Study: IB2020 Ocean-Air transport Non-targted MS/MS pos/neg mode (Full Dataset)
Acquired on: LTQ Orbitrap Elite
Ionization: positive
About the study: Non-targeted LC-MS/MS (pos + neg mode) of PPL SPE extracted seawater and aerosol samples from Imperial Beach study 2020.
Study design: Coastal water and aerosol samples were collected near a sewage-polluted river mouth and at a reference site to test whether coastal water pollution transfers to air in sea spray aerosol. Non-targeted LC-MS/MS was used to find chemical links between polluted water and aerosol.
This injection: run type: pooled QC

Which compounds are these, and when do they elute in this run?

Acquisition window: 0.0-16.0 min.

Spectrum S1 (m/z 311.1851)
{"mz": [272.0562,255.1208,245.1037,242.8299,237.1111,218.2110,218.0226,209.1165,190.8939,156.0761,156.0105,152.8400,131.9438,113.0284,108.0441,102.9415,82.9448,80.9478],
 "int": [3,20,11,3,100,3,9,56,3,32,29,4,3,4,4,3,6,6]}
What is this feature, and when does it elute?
Composition C17H27O5+; not identified further. Another ion of the same compound would help confirm this. Estimated probability 0.95. Retention time: 8.1 min.
Peak assignments: 209.1165 C12H17O3+ (loss of C5H10O2); 237.1111 C13H17O4+ (loss of C4H10O); 255.1208 C13H19O5+ (loss of C4H8)

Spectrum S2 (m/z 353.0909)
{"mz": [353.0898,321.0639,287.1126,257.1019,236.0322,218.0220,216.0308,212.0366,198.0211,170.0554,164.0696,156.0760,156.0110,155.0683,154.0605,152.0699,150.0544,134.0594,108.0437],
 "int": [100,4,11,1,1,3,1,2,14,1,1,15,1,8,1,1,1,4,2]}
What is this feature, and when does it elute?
[M+H]+, C14H16N4O5S, COc1cc(OC)nc(NS(=O)(=O)c2ccc(NC(C)=O)cc2)n1, N4-Acetylsulfadimethoxine [level 2] Stereochemistry is not determined. Retention time: 5.4 min.
Peak assignments: 108.0437 C6H6NO+; 134.0594 C8H8NO+; 150.0544 C8H8NO2+; 154.0605 C6H8N3O2+ (loss of C8H9NO3S); 155.0683 C6H9N3O2+•; 156.0760 C6H10N3O2+ (loss of C8H7NO3S); 164.0696 C9H10NO2+ (loss of C5H7N3O3S); 198.0211 C8H8NO3S+ (loss of C6H9N3O2); 212.0366 C9H10NO3S+ (loss of C5H7N3O2); 218.0220 C6H8N3O4S+ (loss of C8H9NO); 257.1019 C13H13N4O2+ (loss of CH4O3S); 287.1126 C14H15N4O3+ (loss of H2O2S); 321.0639 C13H13N4O4S+ (loss of CH4O); 353.0898 C14H17N4O5S+ precursor

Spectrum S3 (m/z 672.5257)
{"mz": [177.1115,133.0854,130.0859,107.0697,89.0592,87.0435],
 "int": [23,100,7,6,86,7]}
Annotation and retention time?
Likely formula C34H70O11 ([M+NH4]+, ion C34H74NO11+). Class: Organooxygen compounds. Estimated probability 0.90. Retention time: 10.5 min.
Peak assignments: 87.0435 C4H7O2+; 89.0592 C4H9O2+; 107.0697 C4H11O3+; 133.0854 C6H13O3+; 177.1115 C8H17O4+
Candidates for C34H70O11 [M+NH4]+, with the chance of each: 0.28 CCCCCCCCCCCCCCOCCOCCOCCOCCOCCOCCOCCOCCOCCOCCO; 0.05 CCCCCCCCCCCCC(C)OCCOCCOCCOCCOCCOCCOCCOCCOCCOCCO (in silico); 0.67 none of these

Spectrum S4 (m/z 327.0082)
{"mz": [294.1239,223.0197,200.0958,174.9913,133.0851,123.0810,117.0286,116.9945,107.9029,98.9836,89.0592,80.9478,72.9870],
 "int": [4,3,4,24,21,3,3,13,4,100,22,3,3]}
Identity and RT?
Composition C9H19Cl3O4P+; not identified further. Estimated probability 0.98. Retention time: 4.6 min.
Candidates for C9H18Cl3O4P [M+H]+, with the chance of each: 0.28 Tris(1-chloro-2-propyl)phosphate, CC(CCl)OP(=O)(OC(C)CCl)OC(C)CCl; 0.05 bis(1-chloropropan-2-yl) 2-chloropropyl phosphate, CC(Cl)COP(=O)(OC(C)CCl)OC(C)CCl; 0.04 Tris(2-chloropropyl) phosphate, CC(Cl)COP(=O)(OCC(C)Cl)OCC(C)Cl; 0.63 none of these

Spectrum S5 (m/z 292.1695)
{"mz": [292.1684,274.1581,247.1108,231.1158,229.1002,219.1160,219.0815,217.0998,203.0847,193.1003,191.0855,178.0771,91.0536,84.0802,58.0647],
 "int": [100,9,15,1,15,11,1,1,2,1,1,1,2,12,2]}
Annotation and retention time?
Likely formula C20H21NO ([M+H]+, ion C20H22NO+). Estimated probability 0.92. Retention time: 5.1 min.
Peak assignments: 58.0647 C3H8N+; 84.0802 C5H10N+; 91.0536 C7H7+; 191.0855 C15H11+ (loss of C5H11NO); 203.0847 C16H11+ (loss of C4H11NO); 217.0998 C17H13+ (loss of C3H9NO); 219.1160 C17H15+ (loss of C3H7NO); 229.1002 C18H13+ (loss of C2H9NO); 231.1158 C18H15+ (loss of C2H7NO); 247.1108 C18H15O+ (loss of C2H7N); 274.1581 C20H20N+ (loss of H2O); 292.1684 C20H22NO+ precursor
Candidates for C20H21NO [M+H]+, with the chance of each: 0.24 CN(C)CCC=C1c2ccccc2C2OC2c2ccccc21; 0.14 CN(C)CCC=C1c2ccccc2CC(=O)c2ccccc21 (in silico); 0.62 none of these

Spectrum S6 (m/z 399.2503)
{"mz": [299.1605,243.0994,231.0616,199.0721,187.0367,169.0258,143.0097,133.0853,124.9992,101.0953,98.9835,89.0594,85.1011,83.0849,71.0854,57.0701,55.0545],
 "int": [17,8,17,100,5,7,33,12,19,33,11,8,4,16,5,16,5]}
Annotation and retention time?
[M+H]+ of C18H39O7P. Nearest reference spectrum Tri(butoxyethyl)phosphate, C(CC)COCCOP(=O)(OCCOCCCC)OCCOCCCC; the fit is partial, so an isomer is as likely. Retention time: 9.6 min.
Peak assignments: 57.0701 C4H9+; 83.0849 C6H11+; 98.9835 H4O4P+; 101.0953 C6H13O+; 124.9992 C2H6O4P+; 143.0097 C2H8O5P+; 199.0721 C6H16O5P+; 299.1605 C12H28O6P+ (loss of C6H12O)

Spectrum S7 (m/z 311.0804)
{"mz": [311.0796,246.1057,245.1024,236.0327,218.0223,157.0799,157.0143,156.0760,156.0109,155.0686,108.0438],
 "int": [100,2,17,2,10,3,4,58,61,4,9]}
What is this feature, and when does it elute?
[M+H]+ of Sulfadimethoxine (C12H14N4O4S); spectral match. COc1cc(NS(=O)(=O)c2ccc(N)cc2)nc(OC)n1. Retention time: 5.3 min.
Peak assignments: 108.0438 C6H6NO+; 156.0109 C6H6NO2S+ (loss of C6H9N3O2); 156.0760 C6H10N3O2+ (loss of C6H5NO2S); 218.0223 C6H8N3O4S+ (loss of C6H7N); 245.1024 C12H13N4O2+ (loss of H2O2S); 311.0796 C12H15N4O4S+ precursor

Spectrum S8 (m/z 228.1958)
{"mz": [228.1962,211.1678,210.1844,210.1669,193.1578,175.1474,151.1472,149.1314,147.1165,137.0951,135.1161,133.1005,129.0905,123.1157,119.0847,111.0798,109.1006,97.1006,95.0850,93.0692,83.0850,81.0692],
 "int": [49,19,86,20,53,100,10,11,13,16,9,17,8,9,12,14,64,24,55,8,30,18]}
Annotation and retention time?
Composition C13H26NO2+; not identified further. Estimated probability 1.00. Retention time: 7.1 min.
Peak assignments: 81.0692 C6H9+ (loss of C7H17NO2); 83.0850 C6H11+ (loss of C7H15NO2); 93.0692 C7H9+ (loss of C6H17NO2); 95.0850 C7H11+ (loss of C6H15NO2); 97.1006 C7H13+ (loss of C6H13NO2); 109.1006 C8H13+ (loss of C5H13NO2); 111.0798 C7H11O+ (loss of C6H15NO); 119.0847 C9H11+ (loss of C4H15NO2); 123.1157 C9H15+ (loss of C4H11NO2); 129.0905 C7H13O2+ (loss of C6H13N); 133.1005 C10H13+ (loss of C3H13NO2); 135.1161 C10H15+ (loss of C3H11NO2); 147.1165 C11H15+ (loss of C2H11NO2); 149.1314 C11H17+ (loss of C2H9NO2); 151.1472 C11H19+ (loss of C2H7NO2); 175.1474 C13H19+ (loss of 2 H2O + NH3); 193.1578 C13H21O+ (loss of H2O + NH3); 210.1844 C13H24NO+ (loss of H2O); 211.1678 C13H23O2+ (loss of NH3); 228.1962 C13H26NO2+ precursor

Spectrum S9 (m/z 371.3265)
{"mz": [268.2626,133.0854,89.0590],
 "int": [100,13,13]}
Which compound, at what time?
Composition C21H43N2O3+; not identified further. Estimated probability 0.99. Retention time: 8.5 min.
Peak assignments: 268.2626 C17H34NO+ (loss of C4H9NO2)

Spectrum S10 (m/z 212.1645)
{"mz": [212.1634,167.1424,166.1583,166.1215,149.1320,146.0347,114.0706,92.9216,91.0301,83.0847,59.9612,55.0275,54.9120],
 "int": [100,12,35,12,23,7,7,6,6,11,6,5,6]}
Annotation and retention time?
Composition C12H22NO2+; not identified further. Estimated probability 0.96. Retention time: 5.8 min.
Peak assignments: 83.0847 C6H11+ (loss of C6H11NO2); 149.1320 C11H17+ (loss of CH5NO2); 166.1215 C10H16NO+ (loss of C2H6O); 166.1583 C11H20N+ (loss of CH2O2); 167.1424 C11H19O+ (loss of CH3NO); 212.1634 C12H22NO2+ precursor

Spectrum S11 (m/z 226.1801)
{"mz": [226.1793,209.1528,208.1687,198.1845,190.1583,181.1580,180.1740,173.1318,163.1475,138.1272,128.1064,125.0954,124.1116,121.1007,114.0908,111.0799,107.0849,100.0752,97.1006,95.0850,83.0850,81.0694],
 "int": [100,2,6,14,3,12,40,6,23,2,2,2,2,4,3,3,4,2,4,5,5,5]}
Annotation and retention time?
Composition C13H24NO2+; not identified further. Estimated probability 1.00. Retention time: 6.4 min.
Peak assignments: 81.0694 C6H9+ (loss of C7H15NO2); 83.0850 C6H11+ (loss of C7H13NO2); 95.0850 C7H11+ (loss of C6H13NO2); 97.1006 C7H13+ (loss of C6H11NO2); 100.0752 C5H10NO+ (loss of C8H14O); 107.0849 C8H11+ (loss of C5H13NO2); 111.0799 C7H11O+ (loss of C6H13NO); 114.0908 C6H12NO+ (loss of C7H12O); 121.1007 C9H13+ (loss of C4H11NO2); 124.1116 C8H14N+ (loss of C5H10O2); 125.0954 C8H13O+ (loss of C5H11NO); 128.1064 C7H14NO+ (loss of C6H10O); 138.1272 C9H16N+ (loss of C4H8O2); 163.1475 C12H19+ (loss of CH5NO2); 173.1318 C13H17+ (loss of 2 H2O + NH3); 180.1740 C12H22N+ (loss of CH2O2); 181.1580 C12H21O+ (loss of CH3NO); 190.1583 C13H20N+ (loss of 2 H2O); 198.1845 C12H24NO+ (loss of CO); 208.1687 C13H22NO+ (loss of H2O); 209.1528 C13H21O2+ (loss of NH3); 226.1793 C13H24NO2+ precursor

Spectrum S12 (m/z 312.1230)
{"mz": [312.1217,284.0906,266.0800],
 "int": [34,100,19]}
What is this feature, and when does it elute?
Likely formula C18H17NO4 ([M+H]+, ion C18H18NO4+). Estimated probability 0.98. Retention time: 6.6 min.
Peak assignments: 266.0800 C16H12NO3+ (loss of C2H6O); 284.0906 C16H14NO4+ (loss of C2H4); 312.1217 C18H18NO4+ precursor
Candidates for C18H17NO4 [M+H]+, with the chance of each: 0.07 CCOC(=O)c1cc2c(n(-c3ccccc3)c1=O)CCCC2=O; 0.06 CCOC(=O)c1cc2c(=O)c3c(C)cc(C)cc3oc2nc1C; 0.87 none of these

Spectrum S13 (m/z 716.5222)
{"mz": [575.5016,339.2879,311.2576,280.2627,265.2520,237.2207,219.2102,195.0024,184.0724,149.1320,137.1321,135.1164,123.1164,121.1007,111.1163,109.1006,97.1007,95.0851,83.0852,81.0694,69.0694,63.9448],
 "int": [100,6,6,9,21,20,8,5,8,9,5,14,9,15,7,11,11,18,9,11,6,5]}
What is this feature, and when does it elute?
Composition C39H75NO8P+; not identified further. Estimated probability 1.00. Retention time: 10.5 min.
Peak assignments: 69.0694 C5H9+; 81.0694 C6H9+; 83.0852 C6H11+; 95.0851 C7H11+; 97.1007 C7H13+; 109.1006 C8H13+; 111.1163 C8H15+; 121.1007 C9H13+; 123.1164 C9H15+; 135.1164 C10H15+; 137.1321 C10H17+; 149.1320 C11H17+; 184.0724 C5H15NO4P+; 219.2102 C16H27+; 237.2207 C16H29O+; 265.2520 C18H33O+; 280.2627 C18H34NO+; 311.2576 C19H35O3+; 339.2879 C21H39O3+; 575.5016 C37H67O4+ (loss of C2H8NO4P)

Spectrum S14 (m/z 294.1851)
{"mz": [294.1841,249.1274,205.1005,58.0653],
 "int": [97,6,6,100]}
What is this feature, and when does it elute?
Composition C20H24NO+; not identified further. Estimated probability 0.99. Retention time: 6.0 min.
Peak assignments: 58.0653 C3H8N+; 205.1005 C16H13+ (loss of C4H11NO); 294.1841 C20H24NO+ precursor

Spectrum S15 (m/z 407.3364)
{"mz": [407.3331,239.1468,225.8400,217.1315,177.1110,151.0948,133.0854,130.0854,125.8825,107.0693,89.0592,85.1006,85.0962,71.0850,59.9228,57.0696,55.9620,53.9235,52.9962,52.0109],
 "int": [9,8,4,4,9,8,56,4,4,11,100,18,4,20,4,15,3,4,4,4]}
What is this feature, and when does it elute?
Tentative: Laureth-5 (C22H46O6, [M+H]+), CCCCCCCCCCCCOCCOCCOCCOCCOCCO, or a close isomer. Branching and double-bond position are not determined by this spectrum. Retention time: 10.2 min.
Peak assignments: 57.0696 C4H9+; 71.0850 C5H11+; 85.1006 C6H13+; 151.0948 C6H15O4+; 239.1468 C10H23O6+ (loss of C12H24); 407.3331 C22H47O6+ precursor

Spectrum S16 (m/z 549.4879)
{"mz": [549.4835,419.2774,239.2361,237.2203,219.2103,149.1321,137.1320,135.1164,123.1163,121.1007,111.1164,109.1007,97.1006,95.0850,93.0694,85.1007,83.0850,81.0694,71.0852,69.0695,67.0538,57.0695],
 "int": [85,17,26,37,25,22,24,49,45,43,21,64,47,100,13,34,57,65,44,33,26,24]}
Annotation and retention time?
Likely formula C35H66O5 ([M+H-H2O]+, ion C35H65O4+). Estimated probability 0.96. Retention time: 10.7 min.
Peak assignments: 57.0695 C4H9+; 67.0538 C5H7+; 69.0695 C5H9+; 71.0852 C5H11+; 81.0694 C6H9+; 83.0850 C6H11+; 85.1007 C6H13+; 93.0694 C7H9+; 95.0850 C7H11+; 97.1006 C7H13+; 109.1007 C8H13+; 111.1164 C8H15+; 121.1007 C9H13+; 123.1163 C9H15+; 135.1164 C10H15+; 137.1320 C10H17+; 149.1321 C11H17+; 219.2103 C16H27+; 237.2203 C16H29O+; 239.2361 C16H31O+; 549.4835 C35H65O4+ precursor

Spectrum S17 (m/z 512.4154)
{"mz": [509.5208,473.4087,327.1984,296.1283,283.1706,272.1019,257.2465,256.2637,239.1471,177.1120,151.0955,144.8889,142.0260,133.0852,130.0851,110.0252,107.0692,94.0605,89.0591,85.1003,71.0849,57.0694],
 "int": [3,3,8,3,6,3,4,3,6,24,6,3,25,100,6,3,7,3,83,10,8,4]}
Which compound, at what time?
Likely formula C26H54O8 ([M+NH4]+, ion C26H58NO8+). Class: Organooxygen compounds. Estimated probability 0.91. Retention time: 10.1 min.
Peak assignments: 71.0849 C5H11+; 85.1003 C6H13+; 89.0591 C4H9O2+; 107.0692 C4H11O3+; 133.0852 C6H13O3+; 142.0260 C6H6O4+•; 151.0955 C6H15O4+; 177.1120 C8H17O4+; 239.1471 C10H23O6+; 257.2465 C16H33O2+
Candidates for C26H54O8 [M+NH4]+, with the chance of each: 0.30 Dodecylheptaglycol, CCCCCCCCCCCCOCCOCCOCCOCCOCCOCCOCCO; 0.05 CCCCCCCCCCC(C)OCCOCCOCCOCCOCCOCCOCCO (in silico); 0.65 none of these

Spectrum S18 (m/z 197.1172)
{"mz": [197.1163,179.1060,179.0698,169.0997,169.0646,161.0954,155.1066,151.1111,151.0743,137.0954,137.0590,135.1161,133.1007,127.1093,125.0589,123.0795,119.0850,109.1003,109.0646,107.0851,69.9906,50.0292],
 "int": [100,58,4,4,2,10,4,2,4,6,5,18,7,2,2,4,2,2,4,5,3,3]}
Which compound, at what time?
C11H16O3, [M+H]+: Loliolide or an isomer (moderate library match). C1=C2C(C)(C)CC(O)CC2(C)OC1=O. Retention time: 4.8 min.
Peak assignments: 107.0851 C8H11+ (loss of C3H6O3); 109.0646 C7H9O+ (loss of C4H8O2); 109.1003 C8H13+ (loss of C3H4O3); 119.0850 C9H11+ (loss of C2H6O3); 123.0795 C8H11O+ (loss of C3H6O2); 133.1007 C10H13+ (loss of CH2O2 + H2O); 135.1161 C10H15+ (loss of CH2O3); 137.0590 C8H9O2+ (loss of C3H8O); 137.0954 C9H13O+ (loss of C2H4O2); 151.0743 C9H11O2+ (loss of C2H6O); 151.1111 C10H15O+ (loss of CH2O2); 161.0954 C11H13O+ (loss of 2 H2O); 179.1060 C11H15O2+ (loss of H2O); 197.1163 C11H17O3+ precursor

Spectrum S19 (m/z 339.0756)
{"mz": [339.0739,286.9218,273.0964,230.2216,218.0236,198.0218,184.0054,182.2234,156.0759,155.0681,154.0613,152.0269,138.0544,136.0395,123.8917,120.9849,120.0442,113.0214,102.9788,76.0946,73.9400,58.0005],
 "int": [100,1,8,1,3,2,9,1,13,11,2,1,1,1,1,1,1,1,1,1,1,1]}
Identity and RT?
Likely formula C13H14N4O5S ([M+H]+, ion C13H15N4O5S+). Estimated probability 0.96. Retention time: 5.1 min.
Peak assignments: 120.0442 C7H6NO+; 136.0395 C7H6NO2+; 138.0544 C7H8NO2+; 152.0269 C6H6N3S+ (loss of C7H9NO5); 155.0681 C6H9N3O2+•; 156.0759 C6H10N3O2+ (loss of C7H5NO3S); 184.0054 C7H6NO3S+ (loss of C6H9N3O2); 198.0218 C8H8NO3S+ (loss of C5H7N3O2); 218.0236 C8H10O5S+•; 273.0964 C13H13N4O3+ (loss of H2O2S); 339.0739 C13H15N4O5S+ precursor
Candidates for C13H14N4O5S [M+H]+, with the chance of each: 0.49 COc1cc(NS(=O)(=O)c2ccc(NC=O)cc2)nc(OC)n1; 0.06 COc1cc(OC)nc(NS(=O)(=O)c2ccc(NC=O)cc2)n1 (in silico); 0.45 none of these

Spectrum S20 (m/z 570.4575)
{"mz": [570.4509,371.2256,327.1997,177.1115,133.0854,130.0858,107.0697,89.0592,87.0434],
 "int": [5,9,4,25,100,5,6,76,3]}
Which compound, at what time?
Likely formula C29H60O9 ([M+NH4]+, ion C29H64NO9+). Estimated probability 0.95. Retention time: 10.3 min.
Peak assignments: 89.0592 C4H9O2+; 107.0697 C4H11O3+; 133.0854 C6H13O3+; 177.1115 C8H17O4+; 327.1997 C14H31O8+; 371.2256 C16H35O9+ (loss of C13H29N); 570.4509 C29H64NO9+ precursor
Candidates for C29H60O9 [M+NH4]+, with the chance of each: 0.26 CCCCCCCCCCCC(C)OCCOCCOCCOCCOCCOCCOCCOCCO; 0.14 CCCCCCCCCCCCCOCCOCCOCCOCCOCCOCCOCCOCCO; 0.04 CCCCCCCCCCC(CC)OCCOCCOCCOCCOCCOCCOCCOCCO (in silico); 0.03 CCCCCCC(CCCCCC)OCCOCCOCCOCCOCCOCCOCCOCCO (in silico); 0.53 none of these

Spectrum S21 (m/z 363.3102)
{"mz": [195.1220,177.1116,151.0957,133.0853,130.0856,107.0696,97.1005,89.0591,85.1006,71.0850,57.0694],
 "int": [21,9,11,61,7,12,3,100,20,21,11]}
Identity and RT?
C20H42O5, seen as [M+H]+. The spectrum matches 3,6,9,12-Tetraoxatetracosan-1-ol, CCCCCCCCCCCCOCCOCCOCCOCCO (MSI level 2). The spectrum does not place double bonds or branches. Retention time: 10.2 min.
Peak assignments: 57.0694 C4H9+; 71.0850 C5H11+; 85.1006 C6H13+; 97.1005 C7H13+; 107.0696 C4H11O3+; 151.0957 C6H15O4+; 195.1220 C8H19O5+ (loss of C12H24)
